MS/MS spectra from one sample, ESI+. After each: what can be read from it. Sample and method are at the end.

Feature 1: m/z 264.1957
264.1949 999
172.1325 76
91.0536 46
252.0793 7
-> C16H26NO2+; most likely C16H25NO2 as [M+H]+. No structure assigned. Retention time: 328 s.
Fragment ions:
91.0536: C7H7+
172.1325: C9H18NO2+ loss of C7H8
264.1949: C16H26NO2+ (precursor)

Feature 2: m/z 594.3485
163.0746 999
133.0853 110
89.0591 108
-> C28H52NO12+; most likely C28H48O12 as [M+NH4]+. No structure assigned. Likely class: Benzene and substituted derivatives. Retention time: 383 s.
Fragment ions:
89.0591: C4H9O2+
133.0853: C6H13O3+
163.0746: C10H11O2+
Ranked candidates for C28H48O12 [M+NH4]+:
O=C(Cc1ccccc1)OCCOCCOCCOCCOCCOCCOCCOCCOCCOCCO (in silico) (0.21)
O=C(CCOCCOCCOCCOCCOCCOCCOCCOCCOCCO)OCc1ccccc1 (0.04)
none of these (0.75)

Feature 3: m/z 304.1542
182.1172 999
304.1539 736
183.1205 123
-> Neutral formula C17H21NO4 ([M+H]+); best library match Cocaine, SMILES COC(=O)C1C(OC(=O)c2ccccc2)CC2CCC1N2C. No standard was run, so an isomer is possible. Compound class: Benzenoids / Benzene and substituted derivatives. Retention time: 350 s.
Fragment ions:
182.1172: C10H16NO2+
304.1539: C17H22NO4+ (precursor)

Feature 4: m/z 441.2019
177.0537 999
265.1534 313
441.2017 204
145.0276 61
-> [M+H]+ of C24H28N2O6: Diferuloyl putrescine, COc1cc(C=CC(=O)NCCCCNC(=O)C=Cc2ccc(O)c(OC)c2)ccc1O. Likely class: Cinnamic acids and derivatives. Retention time: 327 s.
Fragment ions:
145.0276: C9H5O2+
177.0537: C10H9O3+ feruloyl acylium
265.1534: C14H21N2O3+
441.2017: C24H29N2O6+ (precursor)
Ranked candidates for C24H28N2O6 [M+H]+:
Diferuloyl putrescine, COc1cc(C=CC(=O)NCCCCNC(=O)C=Cc2ccc(O)c(OC)c2)ccc1O (0.94)
none of these (0.06)

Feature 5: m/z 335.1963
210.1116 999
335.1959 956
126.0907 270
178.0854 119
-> C18H27N2O4+; most likely C18H26N2O4 as [M+H]+. No structure assigned. Retention time: 309 s.
Fragment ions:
126.0907: C7H12NO+
178.0854: C10H12NO2+
210.1116: C11H16NO3+
335.1959: C18H27N2O4+ (precursor)

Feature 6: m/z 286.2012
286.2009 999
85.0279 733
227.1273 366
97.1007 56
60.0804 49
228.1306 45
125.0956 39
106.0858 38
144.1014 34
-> Composition C15H28NO4+; not identified further. Likely class: Fatty Acyls. Retention time: 371 s.
Fragment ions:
60.0804: C3H10N+
85.0279: C4H5O2+
97.1007: C7H13+
106.0858: C4H12NO2+
125.0956: C8H13O+
144.1014: C7H14NO2+
227.1273: C12H19O4+ loss of C3H9N
286.2009: C15H28NO4+ (precursor)

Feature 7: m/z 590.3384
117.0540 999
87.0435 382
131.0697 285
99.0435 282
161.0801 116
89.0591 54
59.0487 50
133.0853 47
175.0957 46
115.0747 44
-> C25H52NO14+; most likely C25H48O14 as [M+NH4]+. No structure assigned. Likely class: Carboxylic acids and derivatives. Retention time: 327 s.
Fragment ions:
59.0487: C3H7O+
87.0435: C4H7O2+
89.0591: C4H9O2+
99.0435: C5H7O2+
115.0747: C6H11O2+
117.0540: C5H9O3+
131.0697: C6H11O3+
133.0853: C6H13O3+
161.0801: C7H13O4+
175.0957: C8H15O4+
Ranked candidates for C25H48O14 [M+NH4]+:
COC(=O)CCOCCOCCOCCOCCOCCOCCOCCOCCOCCOCCC(=O)O (0.26)
CC(=O)OCCOCCOCCOCCOCCOCCOCCOCCOCCOCCOCCC(=O)O (0.05)
COC(=O)CCOCCOCCOCCOCCOCCOCCOCCOCCOCCOCC(=O)OC (0.03)
none of these (0.66)

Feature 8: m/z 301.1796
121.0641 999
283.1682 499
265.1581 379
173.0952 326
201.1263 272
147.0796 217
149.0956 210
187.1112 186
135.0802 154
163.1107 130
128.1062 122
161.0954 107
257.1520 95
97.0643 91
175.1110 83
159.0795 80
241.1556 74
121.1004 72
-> C19H25O3+; most likely C19H24O3 as [M+H]+. No structure assigned. Likely class: Steroids and steroid derivatives. Retention time: 337 s.
Fragment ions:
97.0643: C6H9O+
121.0641: C8H9O+
121.1004: C9H13+
135.0802: C9H11O+
147.0796: C10H11O+
149.0956: C10H13O+
159.0795: C11H11O+
161.0954: C11H13O+
163.1107: C11H15O+
173.0952: C12H13O+
175.1110: C12H15O+
187.1112: C13H15O+
201.1263: C14H17O+
257.1520: C17H21O2+ loss of C2H4O
265.1581: C19H21O+ loss of 2 H2O
283.1682: C19H23O2+ loss of H2O
Ranked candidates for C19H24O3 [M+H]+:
CC12C=CC(=O)C=C1CCC1C2C(O)CC2(C)C(=O)CCC12 (0.14)
CC12C=CC(=O)CC1=CC(O)C1C2CCC2(C)C(=O)CCC12 (0.04)
CC12C=CC(=O)C=C1CCC1C2CC(O)C2(C)C(=O)CCC12 (0.03)
14-Hydroxyandrosta-1,4-diene-3,17-dione, CC12C=CC(=O)C=C1CCC1C2CCC2(C)C(=O)CCC12O (0.03)
none of these (0.76)

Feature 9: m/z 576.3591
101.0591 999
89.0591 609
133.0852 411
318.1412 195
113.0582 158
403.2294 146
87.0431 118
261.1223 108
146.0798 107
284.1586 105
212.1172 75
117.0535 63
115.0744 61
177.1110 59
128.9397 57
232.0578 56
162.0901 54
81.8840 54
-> C25H54NO13+; most likely C25H50O13 as [M+NH4]+. No structure assigned. Retention time: 305 s.
Fragment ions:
87.0431: C4H7O2+
89.0591: C4H9O2+
101.0591: C5H9O2+
115.0744: C6H11O2+
117.0535: C5H9O3+
133.0852: C6H13O3+
162.0901: C10H12NO+
177.1110: C8H17O4+
Ranked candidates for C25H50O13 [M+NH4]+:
COC(=O)CCCOCCOCCOCCOCCOCCOCCOCCOCCOCCOCCO (in silico) (0.07)
CCOC(=O)CCOCCOCCOCCOCCOCCOCCOCCOCCOCCOCCO (0.05)
COCCOCCOCCOCCOCCOCCOCCOCCOCCOCCOCCC(=O)OC (0.03)
none of these (0.85)

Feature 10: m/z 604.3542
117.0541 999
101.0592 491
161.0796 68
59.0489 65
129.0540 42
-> C26H54NO14+; most likely C26H50O14 as [M+NH4]+. No structure assigned. Retention time: 351 s.
Fragment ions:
59.0489: C3H7O+
101.0592: C5H9O2+
117.0541: C5H9O3+
129.0540: C6H9O3+
161.0796: C7H13O4+
Ranked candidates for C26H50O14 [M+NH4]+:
COC(=O)CCOCCOCCOCCOCCOCCOCCOCCOCCOCCOCCC(=O)OC (0.12)
CCOC(=O)CCOCCOCCOCCOCCOCCOCCOCCOCCOCCOCC(=O)OC (0.09)
COC(=O)COCCOCCOCCOCCOCCOCCOCCOCCOCCOCCOCC1CO1 (in silico) (0.03)
none of these (0.76)

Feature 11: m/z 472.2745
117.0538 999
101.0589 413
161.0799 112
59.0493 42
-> C20H42NO11+; most likely C20H38O11 as [M+NH4]+. No structure assigned. Retention time: 329 s.
Fragment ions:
59.0493: C3H7O+
101.0589: C5H9O2+
117.0538: C5H9O3+
161.0799: C7H13O4+
Ranked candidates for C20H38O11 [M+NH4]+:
CCOC(=O)CCOCCOCCOCCOCCOCCOCCOCC(=O)OC (0.09)
COC(=O)COCCOCCOCCOCCOCCOCCOCCOCC(C)=O (in silico) (0.05)
COC(=O)CCCOCCOCCOCCOCCOCCOCCOCC(=O)OC (in silico) (0.03)
none of these (0.83)

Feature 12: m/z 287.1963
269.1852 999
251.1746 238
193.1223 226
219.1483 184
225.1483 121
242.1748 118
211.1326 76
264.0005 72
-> Composition C14H27N2O4+; not identified further. Retention time: 316 s.
Fragment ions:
193.1223: C12H17O2+ loss of C2H10N2O2
211.1326: C12H19O3+ loss of C2H8N2O
219.1483: C13H19N2O+ loss of CH8O3
225.1483: C13H21O3+ loss of CH6N2O
242.1748: C13H24NO3+ loss of CH3NO
251.1746: C14H23N2O2+ loss of 2 H2O
269.1852: C14H25N2O3+ loss of H2O

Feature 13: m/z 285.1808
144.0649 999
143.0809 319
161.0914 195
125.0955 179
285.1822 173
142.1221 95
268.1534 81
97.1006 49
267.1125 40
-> C14H25N2O4+; most likely C14H24N2O4 as [M+H]+. No structure assigned. Likely class: Carboxylic acids and derivatives. Retention time: 323 s.
Fragment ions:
97.1006: C7H13+
125.0955: C8H13O+
142.1221: C8H16NO+
143.0809: C6H11N2O2+
144.0649: C6H10NO3+
161.0914: C6H13N2O3+
268.1534: C14H22NO4+ loss of NH3
285.1822: C14H25N2O4+ (precursor)
Ranked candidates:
CCCCCC=CC(=O)NC(CCC(N)=O)C(=O)OC as [M+H]+ (in silico) (0.15)
CCCCCC(O)CC(=O)NC(CCC(N)=O)C(=O)OC as [M+H-H2O]+ (in silico) (0.05)
none of these (0.80)

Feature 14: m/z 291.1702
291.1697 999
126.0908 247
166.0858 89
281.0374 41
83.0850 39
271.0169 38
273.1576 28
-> Tentative composition C16H23N2O3+. Retention time: 333 s.
Fragment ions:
83.0850: C6H11+
126.0908: C7H12NO+
166.0858: C9H12NO2+
273.1576: C16H21N2O2+ loss of H2O
291.1697: C16H23N2O3+ (precursor)

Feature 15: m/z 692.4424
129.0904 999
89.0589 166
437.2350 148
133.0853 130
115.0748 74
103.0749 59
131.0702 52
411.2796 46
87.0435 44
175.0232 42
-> C31H66NO15+; most likely C31H62O15 as [M+NH4]+. No structure assigned. Retention time: 393 s.
Fragment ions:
87.0435: C4H7O2+
89.0589: C4H9O2+
103.0749: C5H11O2+
115.0748: C6H11O2+
129.0904: C7H13O2+
131.0702: C6H11O3+
133.0853: C6H13O3+
175.0232: C6H7O6+
Ranked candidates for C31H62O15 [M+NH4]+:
CCC(C)C(=O)OCCOCCOCCOCCOCCOCCOCCOCCOCCOCCOCCOCCOCCO (in silico) (0.05)
CCCCC(=O)OCCOCCOCCOCCOCCOCCOCCOCCOCCOCCOCCOCCOCCO (in silico) (0.04)
CC(C)CC(=O)OCCOCCOCCOCCOCCOCCOCCOCCOCCOCCOCCOCCOCCO (in silico) (0.03)
none of these (0.88)

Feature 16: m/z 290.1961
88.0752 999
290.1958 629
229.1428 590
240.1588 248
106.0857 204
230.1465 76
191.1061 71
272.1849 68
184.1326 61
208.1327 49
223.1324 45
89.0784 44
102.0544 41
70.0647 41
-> C14H28NO5+; most likely C14H27NO5 as [M+H]+. No structure assigned. Retention time: 345 s.
Fragment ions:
70.0647: C4H8N+
88.0752: C4H10NO+
102.0544: C4H8NO2+
106.0857: C4H12NO2+
184.1326: C10H18NO2+
191.1061: C12H15O2+ loss of C2H13NO3
208.1327: C12H18NO2+ loss of C2H10O3
223.1324: C13H19O3+ loss of CH9NO2
229.1428: C12H21O4+ loss of C2H7NO
240.1588: C13H22NO3+ loss of CH6O2
272.1849: C14H26NO4+ loss of H2O
290.1958: C14H28NO5+ (precursor)
Ranked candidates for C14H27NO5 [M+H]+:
O=C(O)CCCCCCCCC(=O)OCCNCCO (in silico) (0.11)
none of these (0.89)

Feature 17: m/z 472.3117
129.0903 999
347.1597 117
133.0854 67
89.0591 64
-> C21H46NO10+; most likely C21H42O10 as [M+NH4]+. No structure assigned. Retention time: 360 s.
Fragment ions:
89.0591: C4H9O2+
129.0903: C7H13O2+
133.0854: C6H13O3+

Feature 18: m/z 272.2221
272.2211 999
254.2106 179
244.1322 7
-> Composition C15H30NO3+; not identified further. Retention time: 357 s.
Fragment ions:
254.2106: C15H28NO2+ loss of H2O
272.2211: C15H30NO3+ (precursor)

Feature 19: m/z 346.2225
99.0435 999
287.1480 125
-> Composition C17H32NO6+; not identified further. Retention time: 376 s.
Fragment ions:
99.0435: C5H7O2+
287.1480: C14H23O6+ loss of C3H9N

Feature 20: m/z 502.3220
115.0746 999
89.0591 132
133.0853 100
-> C22H48NO11+; most likely C22H44O11 as [M+NH4]+. No structure assigned. Retention time: 332 s.
Fragment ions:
89.0591: C4H9O2+
115.0746: C6H11O2+
133.0853: C6H13O3+
Ranked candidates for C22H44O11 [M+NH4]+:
CCCC(=O)OCCOCCOCCOCCOCCOCCOCCOCCOCCO (0.47)
CC(C)C(=O)OCCOCCOCCOCCOCCOCCOCCOCCOCCO (in silico) (0.06)
C=COCCOCCOCCOCCOCCOCCOCCOCCOCCOCCO (0.05)
none of these (0.42)

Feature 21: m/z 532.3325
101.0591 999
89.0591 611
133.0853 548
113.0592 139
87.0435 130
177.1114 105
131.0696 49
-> C23H50NO12+; most likely C23H46O12 as [M+NH4]+. No structure assigned. Retention time: 296 s.
Fragment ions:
87.0435: C4H7O2+
89.0591: C4H9O2+
101.0591: C5H9O2+
113.0592: C6H9O2+
131.0696: C6H11O3+
133.0853: C6H13O3+
177.1114: C8H17O4+
Ranked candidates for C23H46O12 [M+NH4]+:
COC(=O)CCCOCCOCCOCCOCCOCCOCCOCCOCCOCCO (in silico) (0.04)
CCOC(=O)CCOCCOCCOCCOCCOCCOCCOCCOCCOCCO (0.04)
OCCOCCOCCOCCOCCOCCOCCOCCOCCOCCOCC1CO1 (0.03)
none of these (0.89)

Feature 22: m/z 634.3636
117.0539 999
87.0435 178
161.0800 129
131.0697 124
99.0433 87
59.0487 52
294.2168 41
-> C27H56NO15+; most likely C27H52O15 as [M+NH4]+. No structure assigned. Likely class: Carboxylic acids and derivatives. Retention time: 335 s.
Fragment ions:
59.0487: C3H7O+
87.0435: C4H7O2+
99.0433: C5H7O2+
117.0539: C5H9O3+
131.0697: C6H11O3+
161.0800: C7H13O4+
Ranked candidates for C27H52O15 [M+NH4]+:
COC(=O)CCOCCOCCOCCOCCOCCOCCOCCOCCOCCOCCOCCC(=O)O (0.23)
COC(=O)CCOCCOCCOCCOCCOCCOCCOCCOCCOCCOCCOCC(=O)OC (0.20)
CC(=O)OCCOCCOCCOCCOCCOCCOCCOCCOCCOCCOCCOCCC(=O)O (0.06)
none of these (0.51)

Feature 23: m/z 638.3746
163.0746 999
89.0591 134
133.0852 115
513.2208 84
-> C30H56NO13+; most likely C30H52O13 as [M+NH4]+. No structure assigned. Likely class: Benzene and substituted derivatives. Retention time: 387 s.
Fragment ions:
89.0591: C4H9O2+
133.0852: C6H13O3+
163.0746: C10H11O2+
Ranked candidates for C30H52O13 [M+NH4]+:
O=C(Cc1ccccc1)OCCOCCOCCOCCOCCOCCOCCOCCOCCOCCOCCO (in silico) (0.18)
none of these (0.82)

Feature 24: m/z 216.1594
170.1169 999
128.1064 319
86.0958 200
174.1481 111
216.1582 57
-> [M+H]+ of C11H21NO3: Ethyl 3-(N-butylacetamido)propionate, CCCCN(CCC(=O)OCC)C(C)=O. Likely class: Carboxylic acids and derivatives. Retention time: 369 s.
Fragment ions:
86.0958: C5H12N+
128.1064: C7H14NO+ loss of C4H8O2
170.1169: C9H16NO2+ loss of C2H6O
174.1481: C9H20NO2+ loss of C2H2O
216.1582: C11H22NO3+ (precursor)
Ranked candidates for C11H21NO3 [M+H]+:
Ethyl 3-(N-butylacetamido)propionate, CCCCN(CCC(=O)OCC)C(C)=O (0.95)
none of these (0.05)

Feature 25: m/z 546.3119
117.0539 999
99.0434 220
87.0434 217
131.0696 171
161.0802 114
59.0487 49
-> C23H48NO13+; most likely C23H44O13 as [M+NH4]+. No structure assigned. Likely class: Carboxylic acids and derivatives. Retention time: 320 s.
Fragment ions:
59.0487: C3H7O+
87.0434: C4H7O2+
99.0434: C5H7O2+
117.0539: C5H9O3+
131.0696: C6H11O3+
161.0802: C7H13O4+
Ranked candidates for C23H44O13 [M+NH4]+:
COC(=O)CCOCCOCCOCCOCCOCCOCCOCCOCCOCCC(=O)O (0.18)
COC(=O)CCOCCOCCOCCOCCOCCOCCOCCOCCOCC(=O)OC (0.06)
none of these (0.76)

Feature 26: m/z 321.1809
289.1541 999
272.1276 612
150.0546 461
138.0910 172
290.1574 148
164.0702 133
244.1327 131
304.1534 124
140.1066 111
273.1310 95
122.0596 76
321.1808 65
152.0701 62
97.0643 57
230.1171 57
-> C17H25N2O4+; most likely C17H24N2O4 as [M+H]+. No structure assigned. Retention time: 354 s.
Fragment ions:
97.0643: C6H9O+
122.0596: C7H8NO+
138.0910: C8H12NO+
140.1066: C8H14NO+
150.0546: C8H8NO2+
152.0701: C8H10NO2+
164.0702: C9H10NO2+
230.1171: C14H16NO2+ loss of C3H9NO2
244.1327: C15H18NO2+ loss of C2H7NO2
272.1276: C16H18NO3+ loss of CH7NO
289.1541: C16H21N2O3+ loss of CH4O
304.1534: C17H22NO4+ loss of NH3
321.1808: C17H25N2O4+ (precursor)

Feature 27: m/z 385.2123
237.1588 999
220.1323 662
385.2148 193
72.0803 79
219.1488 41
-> Composition C22H29N2O4+; not identified further. Retention time: 303 s.
Fragment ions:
72.0803: C4H10N+
219.1488: C13H19N2O+
220.1323: C13H18NO2+
237.1588: C13H21N2O2+
385.2148: C22H29N2O4+ (precursor)

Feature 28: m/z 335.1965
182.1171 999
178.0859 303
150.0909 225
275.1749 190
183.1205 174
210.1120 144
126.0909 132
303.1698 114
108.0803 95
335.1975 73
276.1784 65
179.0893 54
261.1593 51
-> C18H27N2O4+; most likely C18H26N2O4 as [M+H]+. No structure assigned. Retention time: 377 s.
Fragment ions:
108.0803: C7H10N+
126.0909: C7H12NO+
150.0909: C9H12NO+
178.0859: C10H12NO2+
182.1171: C10H16NO2+
210.1120: C11H16NO3+
261.1593: C15H21N2O2+ loss of C3H6O2
275.1749: C16H23N2O2+ loss of C2H4O2
303.1698: C17H23N2O3+ loss of CH4O
335.1975: C18H27N2O4+ (precursor)

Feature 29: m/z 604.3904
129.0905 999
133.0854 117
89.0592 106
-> C27H58NO13+; most likely C27H54O13 as [M+NH4]+. No structure assigned. Retention time: 378 s.
Fragment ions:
89.0592: C4H9O2+
129.0905: C7H13O2+
133.0854: C6H13O3+
Ranked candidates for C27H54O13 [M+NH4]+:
CCC(C)C(=O)OCCOCCOCCOCCOCCOCCOCCOCCOCCOCCOCCO (0.23)
CC(C)CC(=O)OCCOCCOCCOCCOCCOCCOCCOCCOCCOCCOCCO (in silico) (0.06)
CCCCC(=O)OCCOCCOCCOCCOCCOCCOCCOCCOCCOCCOCCO (in silico) (0.05)
none of these (0.66)

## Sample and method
Source given for the study: environmental samples
MS platform: LTQ Orbitrap Elite
Study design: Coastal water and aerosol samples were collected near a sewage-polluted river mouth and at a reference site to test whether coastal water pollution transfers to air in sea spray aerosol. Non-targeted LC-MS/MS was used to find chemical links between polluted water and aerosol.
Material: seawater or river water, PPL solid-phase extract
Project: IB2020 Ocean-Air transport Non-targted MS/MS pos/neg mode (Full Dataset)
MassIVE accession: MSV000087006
